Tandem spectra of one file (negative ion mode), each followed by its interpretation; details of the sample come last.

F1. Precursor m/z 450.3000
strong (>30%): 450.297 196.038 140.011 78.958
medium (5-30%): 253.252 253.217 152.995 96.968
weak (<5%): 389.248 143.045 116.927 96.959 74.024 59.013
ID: Ion formula C22H45NO6P-; adduct and structure open. Estimated probability 1.00.
Fragment ions: m/z 59.013 C2H3O2-; m/z 74.024 C2H4NO2-; m/z 78.958 O3P-; m/z 96.968 H2O4P-; m/z 140.011 C2H7NO4P-; m/z 152.995 C3H6O5P-; m/z 253.252 C17H33O-; m/z 450.297 C22H45NO6P- (precursor)

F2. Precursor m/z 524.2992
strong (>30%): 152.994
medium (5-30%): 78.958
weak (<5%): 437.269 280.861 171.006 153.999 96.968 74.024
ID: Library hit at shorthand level: LPS 18:0 | C24H48NO9P | [M-H]-. Compound class: lysophosphatidylserine.
Fragment ions: m/z 78.958 O3P-; m/z 152.994 C3H6O5P-

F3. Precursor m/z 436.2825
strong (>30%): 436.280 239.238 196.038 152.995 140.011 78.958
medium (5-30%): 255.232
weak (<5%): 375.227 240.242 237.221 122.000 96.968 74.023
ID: Ion formula C21H43NO6P-; adduct and structure open. Class: Glycerophospholipids. Estimated probability 1.00.
Fragment ions: m/z 74.023 C2H4NO2-; m/z 78.958 O3P-; m/z 140.011 C2H7NO4P-; m/z 152.995 C3H6O5P-; m/z 255.232 C16H31O2-; m/z 375.227 C19H36O5P-; m/z 436.280 C21H43NO6P- (precursor)

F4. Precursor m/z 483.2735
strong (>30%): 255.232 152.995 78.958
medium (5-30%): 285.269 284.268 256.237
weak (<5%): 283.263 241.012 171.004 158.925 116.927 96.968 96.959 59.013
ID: [M-H]- of LPG 16:0, C22H45O9P (rule-based lipid annotation).
Fragment ions: m/z 78.958 O3P-; m/z 152.995 C3H6O5P-; m/z 255.232 C16H31O2-

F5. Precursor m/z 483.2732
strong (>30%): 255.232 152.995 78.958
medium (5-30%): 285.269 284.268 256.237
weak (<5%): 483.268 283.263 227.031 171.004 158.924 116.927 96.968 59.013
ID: [M-H]- of LPG 16:0, C22H45O9P (rule-based lipid annotation).
Fragment ions: m/z 78.958 O3P-; m/z 96.968 H2O4P-; m/z 152.995 C3H6O5P-; m/z 255.232 C16H31O2-; m/z 483.268 C22H44O9P- (precursor)

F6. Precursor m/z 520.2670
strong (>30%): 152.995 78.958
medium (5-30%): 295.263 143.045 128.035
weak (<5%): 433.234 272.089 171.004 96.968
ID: Ion C24H43NO9P-, likely [M-H]- of C24H44NO9P; structure open. Class: Glycerophospholipids. Estimated probability 0.97.
Fragment ions: m/z 78.958 O3P-; m/z 96.968 H2O4P-; m/z 128.035 C5H6NO3-; m/z 152.995 C3H6O5P-; m/z 295.263 C19H35O2-; m/z 433.234 C21H38O7P-

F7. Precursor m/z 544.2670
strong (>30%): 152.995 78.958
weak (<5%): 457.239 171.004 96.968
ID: Lipid LPS 20:4 (C26H44NO9P, [M-H]-); chains and positions are not fixed. Estimated probability 0.96.
Fragment ions: m/z 78.958 O3P-; m/z 96.968 H2O4P-; m/z 152.995 C3H6O5P-

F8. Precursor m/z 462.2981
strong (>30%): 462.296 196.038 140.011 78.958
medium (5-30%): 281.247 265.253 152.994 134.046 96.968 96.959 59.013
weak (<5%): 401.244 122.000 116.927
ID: Ion formula C23H45NO6P-; adduct and structure open. Class: Glycerophospholipids. Estimated probability 1.00.
Fragment ions: m/z 59.013 C2H3O2-; m/z 78.958 O3P-; m/z 96.968 H2O4P-; m/z 140.011 C2H7NO4P-; m/z 152.994 C3H6O5P-; m/z 281.247 C18H33O2-; m/z 401.244 C21H38O5P-; m/z 462.296 C23H45NO6P- (precursor)

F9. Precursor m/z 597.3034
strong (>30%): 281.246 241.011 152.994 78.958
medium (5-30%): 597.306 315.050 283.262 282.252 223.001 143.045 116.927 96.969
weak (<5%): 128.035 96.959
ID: LPI 18:1, C27H51O12P, [M-H]-; lysophosphatidylinositol by its class-specific fragments.
Fragment ions: m/z 78.958 O3P-; m/z 96.969 H2O4P-; m/z 152.994 C3H6O5P-; m/z 241.011 C6H10O8P-; m/z 281.246 C18H33O2-; m/z 283.262 C18H35O2-; m/z 597.306 C27H50O12P- (precursor)

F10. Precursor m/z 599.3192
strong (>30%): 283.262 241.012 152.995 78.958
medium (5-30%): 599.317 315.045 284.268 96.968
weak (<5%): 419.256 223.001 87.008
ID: LPI 18:0, C27H53O12P, [M-H]-; lysophosphatidylinositol by its class-specific fragments.
Fragment ions: m/z 78.958 O3P-; m/z 96.968 H2O4P-; m/z 152.995 C3H6O5P-; m/z 283.262 C18H35O2-; m/z 315.045 C9H16O10P-; m/z 599.317 C27H52O12P- (precursor)

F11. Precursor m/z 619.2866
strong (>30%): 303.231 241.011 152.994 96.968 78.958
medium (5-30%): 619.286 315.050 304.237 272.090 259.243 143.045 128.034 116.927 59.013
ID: Lipid LPI 18:1 (C27H51O12P, [M+Na-2H]-); chains and positions are not fixed. Another ion of the same compound would help confirm this. Estimated probability 0.91.
Fragment ions: m/z 59.013 C2H3O2-; m/z 78.958 O3P-; m/z 96.968 H2O4P-; m/z 303.231 C20H31O2-; m/z 619.286 C27H49NaO12P- (precursor)

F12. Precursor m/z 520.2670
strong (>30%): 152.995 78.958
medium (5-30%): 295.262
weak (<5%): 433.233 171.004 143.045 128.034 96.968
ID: Ion C24H43NO9P-, likely [M-H]- of C24H44NO9P; structure open. Class: Glycerophospholipids. Estimated probability 0.98.
Fragment ions: m/z 78.958 O3P-; m/z 152.995 C3H6O5P-; m/z 295.262 C19H35O2-

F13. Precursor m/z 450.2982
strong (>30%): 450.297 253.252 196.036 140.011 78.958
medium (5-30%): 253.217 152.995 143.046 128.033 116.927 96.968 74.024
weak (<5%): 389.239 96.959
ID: Ion formula C22H45NO6P-; adduct and structure open. Estimated probability 1.00.
Fragment ions: m/z 74.024 C2H4NO2-; m/z 78.958 O3P-; m/z 96.968 H2O4P-; m/z 140.011 C2H7NO4P-; m/z 152.995 C3H6O5P-; m/z 196.036 C5H11NO5P-; m/z 253.252 C17H33O-; m/z 450.297 C22H45NO6P- (precursor)

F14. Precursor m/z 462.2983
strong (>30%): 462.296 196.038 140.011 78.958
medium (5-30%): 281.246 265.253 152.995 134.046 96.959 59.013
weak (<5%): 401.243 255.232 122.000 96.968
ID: Ion formula C23H45NO6P-; adduct and structure open. Class: Glycerophospholipids. Estimated probability 1.00.
Fragment ions: m/z 59.013 C2H3O2-; m/z 78.958 O3P-; m/z 140.011 C2H7NO4P-; m/z 152.995 C3H6O5P-; m/z 281.246 C18H33O2-; m/z 462.296 C23H45NO6P- (precursor)

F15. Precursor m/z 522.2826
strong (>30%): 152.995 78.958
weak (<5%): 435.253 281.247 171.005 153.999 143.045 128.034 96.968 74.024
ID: C24H46NO9P, seen as [M-H]-: LPS 18:1. Belongs to lysophosphatidylserine.
Fragment ions: m/z 78.958 O3P-; m/z 96.968 H2O4P-; m/z 152.995 C3H6O5P-; m/z 281.247 C18H33O2-

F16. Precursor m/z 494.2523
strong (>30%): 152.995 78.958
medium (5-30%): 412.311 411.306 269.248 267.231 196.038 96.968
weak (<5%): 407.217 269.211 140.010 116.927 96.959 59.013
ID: Lipid LPS 16:1 (C22H42NO9P, [M-H]-); chains and positions are not fixed. Estimated probability 0.90.
Fragment ions: m/z 59.013 C2H3O2-; m/z 78.958 O3P-; m/z 96.968 H2O4P-; m/z 140.010 C2H7NO4P-; m/z 152.995 C3H6O5P-; m/z 267.231 C17H31O2-; m/z 269.211 C16H29O3-

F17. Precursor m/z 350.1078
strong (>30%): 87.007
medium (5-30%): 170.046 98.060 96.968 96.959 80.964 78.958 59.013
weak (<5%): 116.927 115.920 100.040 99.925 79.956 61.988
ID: Ion C13H20NO10-, likely [M-H]- of C13H21NO10; structure open. Class: Organooxygen compounds. Estimated probability 0.97.
Fragment ions: m/z 59.013 C2H3O2-; m/z 87.007 C3H3O3-; m/z 98.060 C5H8NO-
Chance of each structure for C13H21NO10 [M-H]-: N-Acetyl-9-O-acetylneuraminic acid, CC(=O)NC1C(O)CC(O)(C(=O)O)OC1C(O)C(O)COC(C)=O: 30%; 7-O-Acetyl-N-acetylneuraminic acid, CC(=O)NC1C(O)CC(O)(C(=O)O)OC1C(OC(C)=O)C(O)CO: 8%; CC(=O)NC1C(O)CC(O)(C(=O)O)OC1C(=O)C(O)C(O)C(C)O: 4%; CC(=O)NC(C(O)CC(=O)C(=O)O)C(O)C(O)C(O)COC(C)=O: 4%; CC(=O)N(C(C)=O)C1C(O)CC(O)(C(=O)O)OC1C(O)C(O)CO: 4%; not listed: 50%

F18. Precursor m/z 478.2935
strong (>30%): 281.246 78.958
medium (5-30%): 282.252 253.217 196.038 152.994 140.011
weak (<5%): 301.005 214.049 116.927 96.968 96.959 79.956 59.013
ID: lysophosphatidylethanolamine; LPE 18:1; C23H46NO7P; [M-H]-.
Fragment ions: m/z 78.958 O3P-; m/z 96.968 H2O4P-; m/z 140.011 C2H7NO4P-; m/z 152.994 C3H6O5P-; m/z 281.246 C18H33O2-

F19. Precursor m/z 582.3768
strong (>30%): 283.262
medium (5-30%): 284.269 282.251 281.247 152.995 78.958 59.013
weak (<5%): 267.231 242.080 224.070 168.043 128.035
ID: Ion formula C28H57NO9P-; adduct and structure open. Class: Glycerophospholipids. Estimated probability 1.00.
Fragment ions: m/z 59.013 C2H3O2-; m/z 78.958 O3P-; m/z 152.995 C3H6O5P-; m/z 281.247 C18H33O2-; m/z 283.262 C18H35O2-

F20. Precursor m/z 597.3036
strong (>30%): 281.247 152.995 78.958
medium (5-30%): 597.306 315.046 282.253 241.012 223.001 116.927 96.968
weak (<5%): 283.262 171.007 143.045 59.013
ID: Fragments are those of a lysophosphatidylinositol. Mass fits LPI 18:1, C27H51O12P, as [M-H]-. Double-bond position and branching are not determined.
Fragment ions: m/z 78.958 O3P-; m/z 96.968 H2O4P-; m/z 152.995 C3H6O5P-; m/z 281.247 C18H33O2-; m/z 283.262 C18H35O2-; m/z 315.046 C9H16O10P-; m/z 597.306 C27H50O12P- (precursor)

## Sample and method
Species named by the depositors: Rattus norvegicus
Mass spectrometer: Thermo Q Exactive HF-X Orbitrap
Sample metadata: method: negative ion mode, reversed phase HSS T3; material: Rat H9C2 cell line; chromatography: Reversed phase; ACQUITY UPLC HSS T3 (100 x 2.1mm,1.8um)
Title: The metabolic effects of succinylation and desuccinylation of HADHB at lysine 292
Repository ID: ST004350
